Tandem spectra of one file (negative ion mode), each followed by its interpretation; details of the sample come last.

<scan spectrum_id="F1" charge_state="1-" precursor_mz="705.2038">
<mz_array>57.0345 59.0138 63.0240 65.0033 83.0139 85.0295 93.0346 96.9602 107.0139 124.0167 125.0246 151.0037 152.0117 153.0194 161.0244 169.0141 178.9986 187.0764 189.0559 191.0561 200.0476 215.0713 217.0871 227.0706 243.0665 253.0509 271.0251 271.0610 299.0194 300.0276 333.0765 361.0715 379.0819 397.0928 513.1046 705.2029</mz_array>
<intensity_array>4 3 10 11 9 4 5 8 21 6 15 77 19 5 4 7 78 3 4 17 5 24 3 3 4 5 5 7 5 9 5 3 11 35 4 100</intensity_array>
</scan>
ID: Ion C33H37O17-, likely [M-H]- of C33H38O17; structure open. Collision energy 27.5.
Assigned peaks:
57.0345 C3H5O-
63.0240 C5H3-
65.0033 C4HO-
83.0139 C4H3O2-
85.0295 C4H5O2-
93.0346 C6H5O-
125.0246 C6H5O3-
152.0117 C7H4O4-•
153.0194 C7H5O4-
161.0244 C9H5O3-
169.0141 C7H5O5-
189.0559 C11H9O3-
191.0561 C7H11O6-
215.0713 C13H11O3-
217.0871 C13H13O3-
243.0665 C14H11O4-
253.0509 C15H9O4-
271.0610 C15H11O5-
300.0276 C15H8O7-•
361.0715 C21H13O6-
397.0928 C21H17O8-
513.1046 C25H21O12- loss of C8H16O5
705.2029 C33H37O17- (precursor)

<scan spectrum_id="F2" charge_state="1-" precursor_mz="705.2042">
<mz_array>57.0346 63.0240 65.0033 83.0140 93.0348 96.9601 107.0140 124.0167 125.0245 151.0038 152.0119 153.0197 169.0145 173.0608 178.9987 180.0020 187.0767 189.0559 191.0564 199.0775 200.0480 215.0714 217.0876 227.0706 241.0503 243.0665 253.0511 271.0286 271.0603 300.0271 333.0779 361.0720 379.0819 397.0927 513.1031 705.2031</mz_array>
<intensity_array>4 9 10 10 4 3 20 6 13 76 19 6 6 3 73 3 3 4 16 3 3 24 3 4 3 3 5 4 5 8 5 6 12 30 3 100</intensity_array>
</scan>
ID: Ion C33H37O17-, likely [M-H]- of C33H38O17; structure open. Collision energy 27.5.
Assigned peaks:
57.0346 C3H5O-
63.0240 C5H3-
65.0033 C4HO-
83.0140 C4H3O2-
93.0348 C6H5O-
125.0245 C6H5O3-
152.0119 C7H4O4-•
153.0197 C7H5O4-
169.0145 C7H5O5-
187.0767 C12H11O2-
189.0559 C11H9O3-
191.0564 C7H11O6-
215.0714 C13H11O3-
243.0665 C14H11O4-
253.0511 C15H9O4-
333.0779 C20H13O5-
361.0720 C21H13O6-
397.0927 C21H17O8-
705.2031 C33H37O17- (precursor)

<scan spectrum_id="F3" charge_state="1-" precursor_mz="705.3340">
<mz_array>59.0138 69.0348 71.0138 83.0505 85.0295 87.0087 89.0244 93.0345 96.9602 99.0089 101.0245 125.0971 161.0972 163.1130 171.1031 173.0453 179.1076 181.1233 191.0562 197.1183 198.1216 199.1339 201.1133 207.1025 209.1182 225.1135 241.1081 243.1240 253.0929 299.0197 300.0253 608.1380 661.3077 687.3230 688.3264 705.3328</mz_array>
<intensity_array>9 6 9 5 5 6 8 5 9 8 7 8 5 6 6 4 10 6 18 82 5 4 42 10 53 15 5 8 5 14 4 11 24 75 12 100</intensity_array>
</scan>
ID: Ion formula probably C33H53O16-. Collision energy 27.5.
Assigned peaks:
59.0138 C2H3O2-
69.0348 C4H5O-
71.0138 C3H3O2-
83.0505 C5H7O-
85.0295 C4H5O2-
87.0087 C3H3O3-
89.0244 C3H5O3-
93.0345 C6H5O-
99.0089 C4H3O3-
101.0245 C4H5O3-
125.0971 C8H13O-
161.0972 C11H13O-
163.1130 C11H15O-
171.1031 C9H15O3-
173.0453 C7H9O5-
179.1076 C11H15O2-
181.1233 C11H17O2-
191.0562 C7H11O6-
197.1183 C11H17O3-
199.1339 C11H19O3-
201.1133 C10H17O4-
207.1025 C12H15O3-
209.1182 C12H17O3-
225.1135 C12H17O4-
241.1081 C12H17O5-
243.1240 C12H19O5-
253.0929 C9H17O8-
661.3077 C31H49O15- loss of C2H4O
687.3230 C33H51O15- loss of H2O
705.3328 C33H53O16- (precursor)

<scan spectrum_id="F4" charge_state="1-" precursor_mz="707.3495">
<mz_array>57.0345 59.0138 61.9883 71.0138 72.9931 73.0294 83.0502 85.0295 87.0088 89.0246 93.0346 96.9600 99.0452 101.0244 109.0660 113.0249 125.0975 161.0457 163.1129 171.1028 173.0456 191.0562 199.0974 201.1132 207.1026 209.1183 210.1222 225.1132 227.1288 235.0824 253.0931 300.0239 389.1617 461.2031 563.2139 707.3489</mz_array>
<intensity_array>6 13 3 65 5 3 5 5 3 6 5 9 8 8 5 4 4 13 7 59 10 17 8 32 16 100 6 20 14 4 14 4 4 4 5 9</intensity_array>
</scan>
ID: Composition C33H55O16-; not identified further. Collision energy 27.5.
Assigned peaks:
57.0345 C3H5O-
59.0138 C2H3O2-
71.0138 C3H3O2-
72.9931 C2HO3-
83.0502 C5H7O-
85.0295 C4H5O2-
89.0246 C3H5O3-
93.0346 C6H5O-
99.0452 C5H7O2-
101.0244 C4H5O3-
109.0660 C7H9O-
125.0975 C8H13O-
161.0457 C6H9O5-
163.1129 C11H15O-
171.1028 C9H15O3-
173.0456 C7H9O5-
191.0562 C7H11O6-
199.0974 C10H15O4-
201.1132 C10H17O4-
207.1026 C12H15O3-
209.1183 C12H17O3-
225.1132 C12H17O4-
227.1288 C12H19O4-
235.0824 C9H15O7-
253.0931 C9H17O8-
461.2031 C21H33O11-
707.3489 C33H55O16- (precursor)

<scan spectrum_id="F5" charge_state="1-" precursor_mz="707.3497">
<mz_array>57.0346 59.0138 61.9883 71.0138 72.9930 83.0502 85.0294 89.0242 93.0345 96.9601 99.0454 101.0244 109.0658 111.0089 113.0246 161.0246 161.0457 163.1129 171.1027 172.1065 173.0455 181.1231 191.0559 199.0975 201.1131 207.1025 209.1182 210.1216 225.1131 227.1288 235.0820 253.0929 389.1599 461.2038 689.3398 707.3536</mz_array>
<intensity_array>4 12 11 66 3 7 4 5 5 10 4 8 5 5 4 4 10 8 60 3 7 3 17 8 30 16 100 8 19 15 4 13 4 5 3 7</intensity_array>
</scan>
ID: Composition C33H55O16-; not identified further. Collision energy 27.5.
Assigned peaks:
57.0346 C3H5O-
59.0138 C2H3O2-
71.0138 C3H3O2-
83.0502 C5H7O-
85.0294 C4H5O2-
89.0242 C3H5O3-
93.0345 C6H5O-
99.0454 C5H7O2-
101.0244 C4H5O3-
109.0658 C7H9O-
111.0089 C5H3O3-
161.0457 C6H9O5-
163.1129 C11H15O-
171.1027 C9H15O3-
173.0455 C7H9O5-
191.0559 C7H11O6-
199.0975 C10H15O4-
201.1131 C10H17O4-
207.1025 C12H15O3-
209.1182 C12H17O3-
225.1131 C12H17O4-
227.1288 C12H19O4-
235.0820 C9H15O7-
253.0929 C9H17O8-
461.2038 C21H33O11-
707.3536 C33H55O16- (precursor)

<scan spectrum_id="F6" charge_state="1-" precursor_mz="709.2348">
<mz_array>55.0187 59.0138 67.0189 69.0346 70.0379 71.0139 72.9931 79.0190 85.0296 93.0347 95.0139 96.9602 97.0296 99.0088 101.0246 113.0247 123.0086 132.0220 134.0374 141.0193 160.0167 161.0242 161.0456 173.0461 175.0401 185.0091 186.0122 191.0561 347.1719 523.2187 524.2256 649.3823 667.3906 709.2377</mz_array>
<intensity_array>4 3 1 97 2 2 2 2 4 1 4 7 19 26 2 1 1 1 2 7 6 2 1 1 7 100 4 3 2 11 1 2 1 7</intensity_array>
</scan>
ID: Ion formula probably C33H41O17-. Collision energy 27.5.
Assigned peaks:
69.0346 C4H5O-
97.0296 C5H5O2-
99.0088 C4H3O3-
141.0193 C6H5O4-
175.0401 C10H7O3-
185.0091 C7H5O6-
523.2187 C26H35O11- loss of C7H6O6
709.2377 C33H41O17- (precursor)

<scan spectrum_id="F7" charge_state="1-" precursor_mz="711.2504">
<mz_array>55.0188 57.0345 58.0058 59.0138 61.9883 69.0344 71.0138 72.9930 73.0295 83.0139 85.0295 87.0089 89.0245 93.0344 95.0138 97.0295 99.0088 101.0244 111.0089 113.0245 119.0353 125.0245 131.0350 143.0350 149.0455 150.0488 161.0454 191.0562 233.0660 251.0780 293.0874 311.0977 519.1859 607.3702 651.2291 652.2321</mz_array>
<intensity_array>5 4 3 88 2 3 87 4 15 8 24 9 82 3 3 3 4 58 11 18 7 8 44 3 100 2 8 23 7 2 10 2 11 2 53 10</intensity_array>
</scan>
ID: Ion formula probably C33H43O17-. Collision energy 27.5.
Assigned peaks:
55.0188 C3H3O-
57.0345 C3H5O-
59.0138 C2H3O2-
71.0138 C3H3O2-
73.0295 C3H5O2-
83.0139 C4H3O2-
85.0295 C4H5O2-
87.0089 C3H3O3-
89.0245 C3H5O3-
99.0088 C4H3O3-
101.0244 C4H5O3-
111.0089 C5H3O3-
113.0245 C5H5O3-
119.0353 C4H7O4-
125.0245 C6H5O3-
131.0350 C5H7O4-
149.0455 C5H9O5-
161.0454 C6H9O5-
191.0562 C7H11O6-
651.2291 C31H39O15- loss of C2H4O2

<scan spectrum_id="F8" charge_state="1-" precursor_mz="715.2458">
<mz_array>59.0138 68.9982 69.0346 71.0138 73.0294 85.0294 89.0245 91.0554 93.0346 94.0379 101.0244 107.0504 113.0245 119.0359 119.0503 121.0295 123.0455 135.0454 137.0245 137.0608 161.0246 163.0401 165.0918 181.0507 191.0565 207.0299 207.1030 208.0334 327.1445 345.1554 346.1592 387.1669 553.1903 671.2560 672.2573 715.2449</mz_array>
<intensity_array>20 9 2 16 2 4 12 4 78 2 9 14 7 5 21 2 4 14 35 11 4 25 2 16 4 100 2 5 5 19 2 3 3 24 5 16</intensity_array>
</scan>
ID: Composition C32H43O18-; not identified further. Collision energy 27.5.
Assigned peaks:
59.0138 C2H3O2-
68.9982 C3HO2-
71.0138 C3H3O2-
85.0294 C4H5O2-
89.0245 C3H5O3-
93.0346 C6H5O-
101.0244 C4H5O3-
107.0504 C7H7O-
113.0245 C5H5O3-
119.0359 C4H7O4-
119.0503 C8H7O-
135.0454 C8H7O2-
137.0245 C7H5O3-
137.0608 C8H9O2-
163.0401 C9H7O3-
181.0507 C9H9O4-
207.0299 C10H7O5-
345.1554 C16H25O8-
671.2560 C31H43O16- loss of CO2
715.2449 C32H43O18- (precursor)

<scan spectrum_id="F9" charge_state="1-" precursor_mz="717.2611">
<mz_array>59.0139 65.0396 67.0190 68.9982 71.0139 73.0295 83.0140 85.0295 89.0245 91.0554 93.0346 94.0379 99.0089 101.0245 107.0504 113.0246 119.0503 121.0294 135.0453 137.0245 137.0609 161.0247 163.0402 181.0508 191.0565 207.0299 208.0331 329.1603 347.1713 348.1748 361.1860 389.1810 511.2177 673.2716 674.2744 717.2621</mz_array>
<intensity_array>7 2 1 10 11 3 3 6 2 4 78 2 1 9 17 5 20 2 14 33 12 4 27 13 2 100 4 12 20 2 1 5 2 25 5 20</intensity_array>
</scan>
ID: Ion formula probably C32H45O18-. Collision energy 27.5.
Assigned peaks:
59.0139 C2H3O2-
68.9982 C3HO2-
71.0139 C3H3O2-
85.0295 C4H5O2-
93.0346 C6H5O-
101.0245 C4H5O3-
107.0504 C7H7O-
113.0246 C5H5O3-
119.0503 C8H7O-
135.0453 C8H7O2-
137.0245 C7H5O3-
137.0609 C8H9O2-
163.0402 C9H7O3-
181.0508 C9H9O4-
207.0299 C10H7O5-
329.1603 C16H25O7-
347.1713 C16H27O8-
673.2716 C31H45O16- loss of CO2
717.2621 C32H45O18- (precursor)

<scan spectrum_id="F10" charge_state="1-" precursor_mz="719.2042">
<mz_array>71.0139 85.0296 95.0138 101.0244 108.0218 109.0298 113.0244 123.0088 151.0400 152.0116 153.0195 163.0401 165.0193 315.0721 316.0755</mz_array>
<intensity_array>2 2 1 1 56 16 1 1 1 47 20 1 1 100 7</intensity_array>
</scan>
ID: Ion formula probably C30H39O20-. Collision energy 27.5.
Assigned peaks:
108.0218 C6H4O2-•
109.0298 C6H5O2-
152.0116 C7H4O4-•
153.0195 C7H5O4-
315.0721 C13H15O9-

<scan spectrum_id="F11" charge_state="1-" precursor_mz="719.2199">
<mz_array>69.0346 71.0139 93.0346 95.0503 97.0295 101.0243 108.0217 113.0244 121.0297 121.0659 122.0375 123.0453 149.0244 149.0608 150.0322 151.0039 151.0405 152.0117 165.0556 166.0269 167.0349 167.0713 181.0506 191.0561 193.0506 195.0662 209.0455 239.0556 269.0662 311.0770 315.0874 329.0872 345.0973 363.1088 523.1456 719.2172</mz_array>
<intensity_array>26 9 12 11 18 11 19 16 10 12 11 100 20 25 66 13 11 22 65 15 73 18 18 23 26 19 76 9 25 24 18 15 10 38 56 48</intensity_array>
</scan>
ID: Ion C34H39O17-, likely [M-H]- of C34H40O17; structure open. Collision energy 27.5.
Assigned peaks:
69.0346 C4H5O-
71.0139 C3H3O2-
93.0346 C6H5O-
95.0503 C6H7O-
97.0295 C5H5O2-
101.0243 C4H5O3-
108.0217 C6H4O2-•
113.0244 C5H5O3-
121.0297 C7H5O2-
121.0659 C8H9O-
122.0375 C7H6O2-•
123.0453 C7H7O2-
149.0244 C8H5O3-
149.0608 C9H9O2-
150.0322 C8H6O3-•
151.0405 C8H7O3-
152.0117 C7H4O4-•
165.0556 C9H9O3-
166.0269 C8H6O4-•
167.0349 C8H7O4-
167.0713 C9H11O3-
181.0506 C9H9O4-
191.0561 C7H11O6-
193.0506 C10H9O4-
195.0662 C10H11O4-
209.0455 C10H9O5-
315.0874 C17H15O6-
363.1088 C18H19O8-
523.1456 C24H27O13- loss of C10H12O4
719.2172 C34H39O17- (precursor)

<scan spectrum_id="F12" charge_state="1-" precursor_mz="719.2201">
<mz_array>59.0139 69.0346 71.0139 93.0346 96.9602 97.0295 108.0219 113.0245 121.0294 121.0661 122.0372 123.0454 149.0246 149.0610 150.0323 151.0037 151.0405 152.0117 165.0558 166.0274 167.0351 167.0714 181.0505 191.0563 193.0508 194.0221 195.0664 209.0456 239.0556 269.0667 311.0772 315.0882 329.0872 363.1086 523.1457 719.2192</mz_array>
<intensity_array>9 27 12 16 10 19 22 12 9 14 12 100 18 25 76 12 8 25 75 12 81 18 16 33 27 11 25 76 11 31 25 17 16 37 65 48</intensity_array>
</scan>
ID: Ion C34H39O17-, likely [M-H]- of C34H40O17; structure open. Collision energy 27.5.
Assigned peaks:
59.0139 C2H3O2-
69.0346 C4H5O-
71.0139 C3H3O2-
93.0346 C6H5O-
97.0295 C5H5O2-
108.0219 C6H4O2-•
113.0245 C5H5O3-
121.0294 C7H5O2-
121.0661 C8H9O-
122.0372 C7H6O2-•
123.0454 C7H7O2-
149.0246 C8H5O3-
149.0610 C9H9O2-
150.0323 C8H6O3-•
151.0405 C8H7O3-
152.0117 C7H4O4-•
165.0558 C9H9O3-
166.0274 C8H6O4-•
167.0351 C8H7O4-
167.0714 C9H11O3-
181.0505 C9H9O4-
191.0563 C7H11O6-
193.0508 C10H9O4-
194.0221 C9H6O5-•
195.0664 C10H11O4-
209.0456 C10H9O5-
269.0667 C12H13O7-
311.0772 C14H15O8-
315.0882 C17H15O6-
363.1086 C18H19O8-
523.1457 C24H27O13- loss of C10H12O4
719.2192 C34H39O17- (precursor)

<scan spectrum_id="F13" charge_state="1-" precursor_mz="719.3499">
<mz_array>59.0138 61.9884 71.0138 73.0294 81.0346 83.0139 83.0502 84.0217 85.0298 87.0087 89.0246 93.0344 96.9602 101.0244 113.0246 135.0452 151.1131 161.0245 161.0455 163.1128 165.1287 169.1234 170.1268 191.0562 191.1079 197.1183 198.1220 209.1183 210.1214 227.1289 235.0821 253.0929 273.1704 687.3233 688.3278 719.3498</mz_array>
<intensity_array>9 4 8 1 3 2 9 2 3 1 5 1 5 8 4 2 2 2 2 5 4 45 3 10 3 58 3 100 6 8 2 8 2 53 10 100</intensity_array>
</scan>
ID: Ion formula probably C34H55O16-. Collision energy 27.5.
Assigned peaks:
59.0138 C2H3O2-
71.0138 C3H3O2-
83.0502 C5H7O-
89.0246 C3H5O3-
101.0244 C4H5O3-
163.1128 C11H15O-
169.1234 C10H17O2-
191.0562 C7H11O6-
197.1183 C11H17O3-
209.1183 C12H17O3-
227.1289 C12H19O4-
253.0929 C9H17O8-
687.3233 C33H51O15- loss of CH4O
719.3498 C34H55O16- (precursor)

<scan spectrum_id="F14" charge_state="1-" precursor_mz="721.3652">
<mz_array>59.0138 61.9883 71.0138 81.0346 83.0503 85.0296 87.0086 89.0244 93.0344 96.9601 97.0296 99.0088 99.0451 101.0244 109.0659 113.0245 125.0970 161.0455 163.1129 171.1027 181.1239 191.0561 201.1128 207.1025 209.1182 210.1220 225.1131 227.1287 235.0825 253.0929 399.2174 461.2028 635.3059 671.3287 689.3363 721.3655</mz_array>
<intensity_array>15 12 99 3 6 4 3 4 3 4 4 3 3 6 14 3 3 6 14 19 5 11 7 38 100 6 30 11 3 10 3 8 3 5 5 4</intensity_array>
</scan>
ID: Formula only (level 4): ion C34H57O16-; adduct uncertain. Collision energy 27.5.
Assigned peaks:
59.0138 C2H3O2-
71.0138 C3H3O2-
83.0503 C5H7O-
97.0296 C5H5O2-
101.0244 C4H5O3-
109.0659 C7H9O-
161.0455 C6H9O5-
163.1129 C11H15O-
171.1027 C9H15O3-
181.1239 C11H17O2-
191.0561 C7H11O6-
201.1128 C10H17O4-
207.1025 C12H15O3-
209.1182 C12H17O3-
225.1131 C12H17O4-
227.1287 C12H19O4-
253.0929 C9H17O8-
461.2028 C21H33O11-
671.3287 C33H51O14- loss of CH6O2
721.3655 C34H57O16- (precursor)

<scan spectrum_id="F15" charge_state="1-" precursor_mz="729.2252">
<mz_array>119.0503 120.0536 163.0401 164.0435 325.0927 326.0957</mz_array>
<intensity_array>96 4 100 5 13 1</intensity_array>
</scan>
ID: Composition C32H41O19-; not identified further. Collision energy 27.5.
Chance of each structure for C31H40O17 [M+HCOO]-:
CC1C(OC(=O)C=Cc2ccc(OC3OC(CO)C(O)C(O)C3O)cc2)CC2C(C(=O)O)=COC(OC3OC(CO)C(O)C(O)C3O)C21: 0.27
other: 0.73
Assigned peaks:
119.0503 C8H7O-
163.0401 C9H7O3-
325.0927 C15H17O8-

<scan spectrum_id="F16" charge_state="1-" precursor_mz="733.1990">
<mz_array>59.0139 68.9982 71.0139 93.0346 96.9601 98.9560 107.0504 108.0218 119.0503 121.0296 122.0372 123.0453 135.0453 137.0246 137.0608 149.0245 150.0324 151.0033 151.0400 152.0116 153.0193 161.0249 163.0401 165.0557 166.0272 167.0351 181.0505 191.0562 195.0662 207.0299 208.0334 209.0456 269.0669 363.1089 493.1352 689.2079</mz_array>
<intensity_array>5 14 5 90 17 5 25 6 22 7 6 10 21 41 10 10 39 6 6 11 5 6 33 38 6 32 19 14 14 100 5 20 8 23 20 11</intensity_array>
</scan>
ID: Ion C34H37O18-, likely [M-H]- of C34H38O18; structure open. Collision energy 27.5.
Assigned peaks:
59.0139 C2H3O2-
68.9982 C3HO2-
71.0139 C3H3O2-
93.0346 C6H5O-
107.0504 C7H7O-
119.0503 C8H7O-
121.0296 C7H5O2-
123.0453 C7H7O2-
135.0453 C8H7O2-
137.0246 C7H5O3-
137.0608 C8H9O2-
149.0245 C8H5O3-
150.0324 C8H6O3-•
151.0400 C8H7O3-
152.0116 C7H4O4-•
153.0193 C7H5O4-
161.0249 C9H5O3-
163.0401 C9H7O3-
165.0557 C9H9O3-
167.0351 C8H7O4-
181.0505 C9H9O4-
191.0562 C7H11O6-
195.0662 C10H11O4-
207.0299 C10H7O5-
209.0456 C10H9O5-
269.0669 C12H13O7-
363.1089 C18H19O8-
493.1352 C23H25O12-

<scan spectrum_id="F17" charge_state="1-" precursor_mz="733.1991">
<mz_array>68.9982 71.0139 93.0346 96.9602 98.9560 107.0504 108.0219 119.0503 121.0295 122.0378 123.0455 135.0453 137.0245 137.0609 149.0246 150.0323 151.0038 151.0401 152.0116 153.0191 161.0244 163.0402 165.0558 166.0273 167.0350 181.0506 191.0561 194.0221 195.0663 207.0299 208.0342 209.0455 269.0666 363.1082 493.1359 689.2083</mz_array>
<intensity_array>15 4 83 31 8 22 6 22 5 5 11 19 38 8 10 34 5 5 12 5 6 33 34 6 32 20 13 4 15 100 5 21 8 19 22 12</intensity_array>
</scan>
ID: Ion C34H37O18-, likely [M-H]- of C34H38O18; structure open. Collision energy 27.5.
Assigned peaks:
68.9982 C3HO2-
71.0139 C3H3O2-
93.0346 C6H5O-
107.0504 C7H7O-
119.0503 C8H7O-
121.0295 C7H5O2-
123.0455 C7H7O2-
135.0453 C8H7O2-
137.0245 C7H5O3-
137.0609 C8H9O2-
149.0246 C8H5O3-
150.0323 C8H6O3-•
151.0401 C8H7O3-
152.0116 C7H4O4-•
153.0191 C7H5O4-
161.0244 C9H5O3-
163.0402 C9H7O3-
165.0558 C9H9O3-
167.0350 C8H7O4-
181.0506 C9H9O4-
191.0561 C7H11O6-
195.0663 C10H11O4-
207.0299 C10H7O5-
209.0455 C10H9O5-
269.0666 C12H13O7-
363.1082 C18H19O8-
493.1359 C23H25O12-
689.2083 C33H37O16- loss of CO2

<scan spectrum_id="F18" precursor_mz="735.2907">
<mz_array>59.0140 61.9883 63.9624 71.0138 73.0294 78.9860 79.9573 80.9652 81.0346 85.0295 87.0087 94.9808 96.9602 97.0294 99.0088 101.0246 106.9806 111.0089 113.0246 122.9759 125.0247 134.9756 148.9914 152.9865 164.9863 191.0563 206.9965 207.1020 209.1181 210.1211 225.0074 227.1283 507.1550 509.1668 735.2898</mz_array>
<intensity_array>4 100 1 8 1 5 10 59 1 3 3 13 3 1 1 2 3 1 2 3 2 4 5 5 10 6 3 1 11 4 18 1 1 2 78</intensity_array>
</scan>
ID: Unassigned. Collision energy 27.5.

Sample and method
Species named by the depositors: Gardenia jasminoides
Instrument: Q Exactive
Study: Reference metabolome of Gardenia jasminoides, several tissues, redundant spectra removed
